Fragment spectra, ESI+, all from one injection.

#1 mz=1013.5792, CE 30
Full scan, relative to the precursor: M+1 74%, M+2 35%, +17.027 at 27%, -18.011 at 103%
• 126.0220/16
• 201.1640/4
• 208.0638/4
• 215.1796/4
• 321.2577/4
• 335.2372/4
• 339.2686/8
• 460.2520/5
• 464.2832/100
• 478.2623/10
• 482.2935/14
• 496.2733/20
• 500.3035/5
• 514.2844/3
Not annotated. Observed at 2.3 min.

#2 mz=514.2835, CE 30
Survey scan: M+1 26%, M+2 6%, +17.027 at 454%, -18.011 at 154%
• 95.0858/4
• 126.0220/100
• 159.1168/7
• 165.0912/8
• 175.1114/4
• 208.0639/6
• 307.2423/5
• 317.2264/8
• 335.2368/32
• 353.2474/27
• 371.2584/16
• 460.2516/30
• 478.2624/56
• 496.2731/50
Composition C26H44NO7S+; not identified further. Likely class: Steroids and steroid derivatives. Observed at 2.3 min.
Assigned peaks: 95.0858 C7H11+; 126.0220 C2H8NO3S+; 159.1168 C12H15+; 165.0912 C10H13O2+; 175.1114 C12H15O+; 208.0639 C7H14NO4S+; 307.2423 C23H31+; 317.2264 C24H29+; 335.2368 C24H31O+; 353.2474 C24H33O2+; 371.2584 C24H35O3+; 460.2516 C26H38NO4S+; 478.2624 C26H40NO5S+; 496.2731 C26H42NO6S+

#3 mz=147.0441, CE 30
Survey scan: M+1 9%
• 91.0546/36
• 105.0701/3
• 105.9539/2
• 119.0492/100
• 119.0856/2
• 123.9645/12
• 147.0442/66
Composition C9H7O2+; not identified further. Observed at 2.2 min.
Assigned peaks: 91.0546 C7H7+; 119.0492 C8H7O+; 147.0442 C9H7O2+ (precursor)

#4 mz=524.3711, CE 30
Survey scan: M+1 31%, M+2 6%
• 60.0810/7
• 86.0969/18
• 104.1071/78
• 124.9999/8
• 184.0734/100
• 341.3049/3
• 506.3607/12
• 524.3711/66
Level 3: LPC 18:0 | C26H54NO7P | [M+H]+. Observed at 2.3 min.
Assigned peaks: 60.0810 C3H10N+; 86.0969 C5H12N+; 104.1071 C5H14NO+; 124.9999 C2H6O4P+; 184.0734 C5H15NO4P+; 506.3607 C26H53NO6P+; 524.3711 C26H55NO7P+ (precursor)

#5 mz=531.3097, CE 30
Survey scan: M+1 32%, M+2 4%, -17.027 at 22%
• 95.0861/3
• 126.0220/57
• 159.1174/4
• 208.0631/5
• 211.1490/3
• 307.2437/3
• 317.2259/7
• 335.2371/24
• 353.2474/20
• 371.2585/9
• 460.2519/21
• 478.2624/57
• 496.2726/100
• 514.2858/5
Level 3: related to the [M+NH4]+ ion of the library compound, CC(CCC(=O)O)C1CCC2C3C(O)CC4CC(NCCS(=O)(=O)O)CCC4(C)C3CCC12C, with +O -H2 (+13.9793 Da). Ion C26H47N2O7S+, neutral C26H43NO7S. Suggests CH2 oxidized to a carbonyl. The link is tentative. Observed at 2.3 min.
Assigned peaks: 95.0861 C7H11+; 126.0220 C2H8NO3S+; 159.1174 C12H15+; 211.1490 C16H19+; 371.2585 C24H35O3+; 460.2519 C26H38NO4S+; 478.2624 C26H40NO5S+; 496.2726 C26H42NO6S+

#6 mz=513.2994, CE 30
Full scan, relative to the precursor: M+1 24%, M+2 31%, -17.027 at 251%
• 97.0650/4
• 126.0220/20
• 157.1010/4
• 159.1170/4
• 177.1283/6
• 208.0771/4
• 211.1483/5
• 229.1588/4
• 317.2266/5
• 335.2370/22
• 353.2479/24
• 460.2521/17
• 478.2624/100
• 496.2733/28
Likely formula C26H41NO6S ([M+NH4]+, ion C26H45N2O6S+). Likely class: Steroids and steroid derivatives. Observed at 2.2 min.
Assigned peaks: 97.0650 C6H9O+; 126.0220 C2H8NO3S+; 177.1283 C12H17O+; 211.1483 C16H19+; 460.2521 C26H38NO4S+; 478.2624 C26H40NO5S+; 496.2733 C26H42NO6S+

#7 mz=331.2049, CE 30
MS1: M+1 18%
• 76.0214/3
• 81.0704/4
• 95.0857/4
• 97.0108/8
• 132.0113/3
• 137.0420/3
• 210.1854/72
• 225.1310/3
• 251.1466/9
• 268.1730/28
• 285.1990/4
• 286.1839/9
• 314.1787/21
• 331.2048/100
Composition C16H31N2O3S+; not identified further. Likely class: Carboxylic acids and derivatives. Observed at 2.2 min.
Assigned peaks: 81.0704 C6H9+; 95.0857 C7H11+; 97.0108 C5H5S+; 137.0420 C8H9S+; 210.1854 C13H24NO+; 251.1466 C15H23OS+; 268.1730 C15H26NOS+; 285.1990 C15H29N2OS+; 286.1839 C15H28NO2S+; 314.1787 C16H28NO3S+; 331.2048 C16H31N2O3S+ (precursor)

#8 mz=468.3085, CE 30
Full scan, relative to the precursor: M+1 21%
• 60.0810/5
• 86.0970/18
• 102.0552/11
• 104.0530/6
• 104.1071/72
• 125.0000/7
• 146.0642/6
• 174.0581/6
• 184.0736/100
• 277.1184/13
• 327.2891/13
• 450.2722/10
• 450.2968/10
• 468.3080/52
Composition C22H47NO7P+; not identified further. Observed at 2.3 min.
Assigned peaks: 60.0810 C3H10N+; 86.0970 C5H12N+; 102.0552 C4H8NO2+; 104.1071 C5H14NO+; 125.0000 C2H6O4P+; 184.0736 C5H15NO4P+; 327.2891 C20H39O3+; 468.3080 C22H47NO7P+ (precursor)

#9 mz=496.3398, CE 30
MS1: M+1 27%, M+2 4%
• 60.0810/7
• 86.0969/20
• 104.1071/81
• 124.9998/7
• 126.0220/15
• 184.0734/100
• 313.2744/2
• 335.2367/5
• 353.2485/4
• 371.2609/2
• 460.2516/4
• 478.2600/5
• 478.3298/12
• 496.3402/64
[M+H]+ of LPC 16:0, C24H50NO7P (rule-based lipid annotation). Observed at 2.3 min.
Assigned peaks: 60.0810 C3H10N+; 86.0969 C5H12N+; 104.1071 C5H14NO+; 124.9998 C2H6O4P+; 184.0734 C5H15NO4P+; 478.3298 C24H49NO6P+; 496.3402 C24H51NO7P+ (precursor)

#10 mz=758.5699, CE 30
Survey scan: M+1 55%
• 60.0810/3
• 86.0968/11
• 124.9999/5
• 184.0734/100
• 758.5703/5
Lipid PC 34:2 (C42H80NO8P, [M+H]+); chains and positions are not fixed. Observed at 2.2 min.
Assigned peaks: 86.0968 C5H12N+; 124.9999 C2H6O4P+; 184.0734 C5H15NO4P+; 758.5703 C42H81NO8P+ (precursor)

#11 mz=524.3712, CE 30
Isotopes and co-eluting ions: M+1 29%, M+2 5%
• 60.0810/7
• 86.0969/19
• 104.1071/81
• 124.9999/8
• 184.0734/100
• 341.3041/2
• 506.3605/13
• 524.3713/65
Fragments are those of a lysophosphatidylcholine. Mass fits LPC 18:0, C26H54NO7P, as [M+H]+. Observed at 2.2 min.
Assigned peaks: 60.0810 C3H10N+; 86.0969 C5H12N+; 104.1071 C5H14NO+; 124.9999 C2H6O4P+; 184.0734 C5H15NO4P+; 506.3605 C26H53NO6P+; 524.3713 C26H55NO7P+ (precursor)

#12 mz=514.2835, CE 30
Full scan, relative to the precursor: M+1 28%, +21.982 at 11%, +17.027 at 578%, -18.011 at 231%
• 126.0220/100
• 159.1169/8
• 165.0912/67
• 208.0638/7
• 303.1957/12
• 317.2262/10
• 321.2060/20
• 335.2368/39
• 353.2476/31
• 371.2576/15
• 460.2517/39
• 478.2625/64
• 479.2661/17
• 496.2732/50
Composition C26H44NO7S+; not identified further. Likely class: Steroids and steroid derivatives. Observed at 2.2 min.
Assigned peaks: 126.0220 C2H8NO3S+; 159.1169 C12H15+; 165.0912 C10H13O2+; 208.0638 C7H14NO4S+; 303.1957 C19H27O3+; 317.2262 C24H29+; 321.2060 C19H29O4+; 335.2368 C24H31O+; 353.2476 C24H33O2+; 371.2576 C24H35O3+; 460.2517 C26H38NO4S+; 478.2625 C26H40NO5S+; 496.2732 C26H42NO6S+

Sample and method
Mass spectrometer: Thermo Q Exactive HF hybrid Orbitrap
Study design: Mice of the genetically resistant CBA/J strain were switched for two days to a free L-amino acid diet, a casein diet or vivarium chow, without infection. Small intestinal content metabolomics asks how dietary amino acids change the gut metabolome that supports Salmonella Typhimurium colonization.
Sample metadata: run type: pooled QC; chromatography: HILIC; XBridge BEH Amide (100 x 2.1mm,2.5um); material: Feces
Project: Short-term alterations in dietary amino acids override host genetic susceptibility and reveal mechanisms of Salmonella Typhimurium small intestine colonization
